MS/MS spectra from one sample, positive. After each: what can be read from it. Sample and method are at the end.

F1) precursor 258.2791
71.0859;1.6 [C5H11+],72.0810;11.7 [C4H10N+],
85.1009;0.6 [C6H13+],88.0757;1.1 [C4H10NO+],
90.0913;13.3 [C4H12NO+],214.2526;0.6 [C14H32N+ (C2H4O lost)],
258.2789;100.0 [precursor]
What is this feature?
The ion is C16H36NO+. Elutes at 226 s.

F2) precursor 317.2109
81.0700;40.9 [C6H9+],91.0541;16.1 [C7H7+],
93.0699;26.0 [C7H9+],95.0490;32.1 [C6H7O+],
95.0854;39.4 [C7H11+],107.0854;51.5 [C8H11+],
109.0648;16.3 [C7H9O+],109.1010;100.0 [C8H13+],
119.0853;60.1 [C9H11+],121.1011;15.7,
123.0801;21.1 [C8H11O+],133.1009;16.0,
137.0959;74.5 [C9H13O+],151.0751;64.2 [C9H11O2+],
172.9523;20.2,189.1271;27.3 [C13H17O+],
207.1376;29.4 [C13H19O2+],317.2108;81.4 [precursor]
What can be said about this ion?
C20H29O3+; most likely C20H28O3 as [M+H]+. No structure assigned. Elutes at 227 s.
Possible structures for C20H28O3 [M+H]+ (probability): hydroxyretinoate, CC(C=CC1=C(C)C(O)CCC1(C)C)=CC=CC(C)=CC(=O)O: 9%; CC(C=CC1=C(C)C(=O)C(O)CC1(C)C)=CC=CC(C)=CCO: 7%; CC(C=CC=C(C)C=CC(=O)C1(C)CC(O)CC1(C)C)=CC=O: 5%; CC(C=CC=C(C)C=CC12OC1(C)CC(O)CC2(C)C)=CC=O (in silico): 3%; none of these: 76%

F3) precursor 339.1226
91.0542;5.7,95.0854;5.6,
117.0335;7.4 [C8H5O+],119.0490;16.1 [C8H7O+],
131.0490;15.5 [C9H7O+],137.0595;5.0 [C8H9O2+],
145.0282;34.2 [C9H5O2+],147.0439;100.0 [C9H7O2+ coumaroyl acylium],
151.0388;5.5 [C8H7O3+],151.0752;6.4 [C9H11O2+],
161.0596;6.5 [C10H9O2+],175.0751;5.3 [C11H11O2+],
177.0544;64.1 [C10H9O3+ feruloyl acylium],195.0801;9.1 [C14H11O+],
223.0751;26.8 [C15H11O2+],245.0805;4.4,
255.1012;66.2 [C16H15O3+ (C4H4O2 lost)],339.1216;14.8 [precursor]
Best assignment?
[M+H]+, C20H18O5, COc1cc(C=CC(=O)CC(=O)C=Cc2ccc(O)cc2)ccc1O, Demethoxycurcumin [level 2]. Elutes at 228 s.

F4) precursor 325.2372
79.0543;58.4 [C6H7+],81.0700;100.0 [C6H9+],
91.0541;28.2 [C7H7+],93.0698;84.5 [C7H9+],
95.0854;77.3 [C7H11+],107.0854;57.0 [C8H11+],
109.1011;50.9 [C8H13+],121.1010;70.9,
123.1166;34.9,131.0854;31.8 [C10H11+],
133.1010;31.5,135.1166;79.6,
145.1009;27.8 [C11H13+],149.1323;39.3 [C11H17+],
159.1167;32.5 [C12H15+],215.1793;76.9 [C16H23+],
233.1898;84.1 [C16H25O+ (C3H8O3 lost)],325.2367;25.7 [precursor]
Annotation?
The ion is C19H33O4+. Elutes at 234 s.

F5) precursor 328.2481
79.0543;48.6 [C6H7+],81.0699;44.6 [C6H9+],
83.0855;41.4 [C6H11+],91.0542;29.1 [C7H7+],
93.0698;37.8 [C7H9+],95.0853;33.6 [C7H11+],
97.1011;74.3 [C7H13+],98.9840;40.8,
105.0697;36.2 [C8H9+],107.0854;100.0 [C8H11+],
109.1010;24.1 [C8H13+],119.0855;23.4 [C9H11+],
121.1007;20.9,125.0959;94.1 [C8H13O+],
133.1012;29.9,147.1168;24.0,
189.1118;98.9 [C9H17O4+],275.2001;98.9 [C18H27O2+ (2 H2O + NH3 lost)]
Best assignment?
The ion is C18H34NO4+. Elutes at 227 s.

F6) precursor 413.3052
81.0700;23.1 [C6H9+],85.0648;50.9,
95.0856;23.2 [C7H11+],105.0696;19.4 [C8H9+],
107.0853;23.0 [C8H11+],119.0856;38.4 [C9H11+],
133.0644;41.4,145.1010;28.4 [C11H13+],
147.1171;25.4,159.1168;31.2 [C12H15+],
171.1165;19.9 [C13H15+],173.1318;25.9 [C13H17+],
253.1949;38.5 [C19H25+],255.2102;18.1,
271.2052;86.0 [C19H27O+],299.2368;46.8 [C21H31O+],
395.2935;46.6 [C27H39O2+ (H2O lost)],413.3088;100.0 [precursor]
Which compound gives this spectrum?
Level 3: related to the [M+H-H2O]+ ion of diosgenin, CC1CCC2(OC1)OC1CC3C4CC=C5CC(O)CCC5(C)C4CCC3(C)C1C2C, with +O (+15.9949 Da). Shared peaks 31, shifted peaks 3. Ion formula C27H41O3+. The scaffold is a hypothesis. Elutes at 224 s.

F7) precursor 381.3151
81.0699;14.1 [C6H9+],95.0855;13.0 [C7H11+],
129.0697;25.4 [C10H9+],131.0853;11.6 [C10H11+],
143.0851;19.1 [C11H11+],145.1010;15.6 [C11H13+],
155.0700;11.6,155.0853;31.0 [C12H11+],
169.1010;45.8 [C13H13+],183.1160;17.1 [C14H15+],
197.1322;16.0 [C15H17+],209.1321;37.3 [C16H17+],
211.1477;64.6 [C16H19+],237.1638;11.2 [C18H21+],
251.1792;45.0 [C19H23+],281.2250;16.4,
363.3045;20.6 [C27H39+ (H2O lost)],381.3152;100.0 [precursor]
What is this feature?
The ion is C27H41O+. Likely class: Steroids and steroid derivatives. Elutes at 231 s.

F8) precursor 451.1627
81.0699;2.8,86.0601;100.0 [C4H8NO+],
93.0700;3.0,95.0856;2.4,
105.0695;2.2,107.0854;3.0,
119.0852;4.2 [C9H11+],121.1011;2.3,
176.0343;6.5 [C9H6NO3+],208.0602;3.0,
232.0527;2.7,260.0469;9.5 [C14H11ClNO2+],
288.0417;9.6 [C15H11ClNO3+],316.0715;4.6,
334.0834;18.2 [C17H17ClNO4+],405.3150;2.9,
414.3364;3.3,419.1360;24.9 [C21H24ClN2O5+ (CH4O lost)]
Best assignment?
C22H28ClN2O6+; most likely C22H27ClN2O6 as [M+H]+. No structure assigned. Elutes at 220 s.
Possible structures for C22H27ClN2O6 [M+H]+ (probability): CCOC(=O)C1=C(COCCNC(C)=O)N=C(C)C(C(=O)OC)C1c1ccccc1Cl (in silico): 22%; none of these: 78%

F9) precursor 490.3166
79.0544;3.5,81.0699;6.2 [C6H9+],
93.0699;4.0 [C7H9+],95.0854;5.6 [C7H11+],
105.0696;2.9,107.0854;3.6,
109.1010;2.9,117.9985;3.2,
132.0441;6.6 [C8H6NO+],134.0600;14.0 [C8H8NO+],
137.1422;2.8,153.0415;4.8,
160.0391;7.3 [C9H6NO2+],178.0497;50.0 [C9H8NO3+],
196.0601;80.8 [C9H10NO4+],372.2519;5.3 [C23H34NO3+],
432.2880;3.1,472.3051;100.0 [C28H42NO5+ (H2O lost)]
Which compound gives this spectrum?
Precursor ion composition C28H44NO6+; no structure assigned. Elutes at 228 s.

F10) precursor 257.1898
93.0697;14.1 [C7H9+],95.0854;13.5 [C7H11+],
105.0698;17.6 [C8H9+],107.0854;15.1 [C8H11+],
109.1009;14.0 [C8H13+],119.0853;15.9 [C9H11+],
121.1010;83.3,131.0853;15.1 [C10H11+],
135.0802;17.5 [C9H11O+],143.0854;15.5 [C11H11+],
145.1010;22.2 [C11H13+],157.1010;19.8 [C12H13+],
159.1166;15.6 [C12H15+ (C6H10O lost)],173.1321;19.6 [C13H17+ (C5H8O lost)],
199.1478;33.9 [C15H19+ (C3H6O lost)],213.1633;12.3 [C16H21+ (C2H4O lost)],
239.1791;17.3 [C18H23+ (H2O lost)],257.1898;100.0 [precursor]
Annotation?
The ion is C18H25O+. Likely class: Prenol lipids. Elutes at 227 s.

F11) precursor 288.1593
84.0809;1.7,86.0964;16.4 [C5H12N+],
98.0963;1.9,106.0861;1.7,
112.0757;4.2 [C6H10NO+],131.0490;2.0,
135.0438;80.2 [C8H7O2+],138.0911;18.3 [C8H12NO+],
153.1147;2.7,161.0595;4.3 [C10H9O2+],
203.0694;1.8,288.1589;100.0 [precursor]
Identity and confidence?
C17H22NO3+; most likely C17H21NO3 as [M+H]+. No structure assigned. Likely class: Benzodioxoles. Elutes at 226 s.
Possible structures for C17H21NO3 [M+H]+ (probability): Piperanine, O=C(C=CCCc1ccc2c(c1)OCO2)N1CCCCC1: 30%; none of these: 70%

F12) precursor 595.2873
79.0543;10.8 [C6H7+],81.0334;4.7 [C5H5O+],
81.0699;25.2 [C6H9+],91.0541;5.4 [C7H7+],
93.0699;11.9 [C7H9+],95.0854;22.3 [C7H11+],
98.9840;10.4 [H4O4P+],105.0699;4.1 [C8H9+],
107.0853;9.4 [C8H11+],109.0283;6.2 [C6H5O2+],
109.1012;10.4 [C8H13+],119.0857;5.0 [C9H11+],
121.1012;8.1,133.1011;4.0,
135.1165;4.8,149.1322;3.8,
261.0365;5.4 [C6H14O9P+],335.2576;100.0 [C21H35O3+]
What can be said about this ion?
[M+H]+ of LPI 18:3, C27H47O12P. Elutes at 229 s.

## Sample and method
Listed for the study as a whole: Homo sapiens, Solanum lycopersicum
Acquired on: Q Exactive
Run details: material: mixture of extracts; method: C18-RTshift chromatography, positive mode, Q Exactive; extract: 70/30 methanol/water, SPE; group: mixture percent fecal 1_fecal 2_tomato_serum: 25_0_75_0
Data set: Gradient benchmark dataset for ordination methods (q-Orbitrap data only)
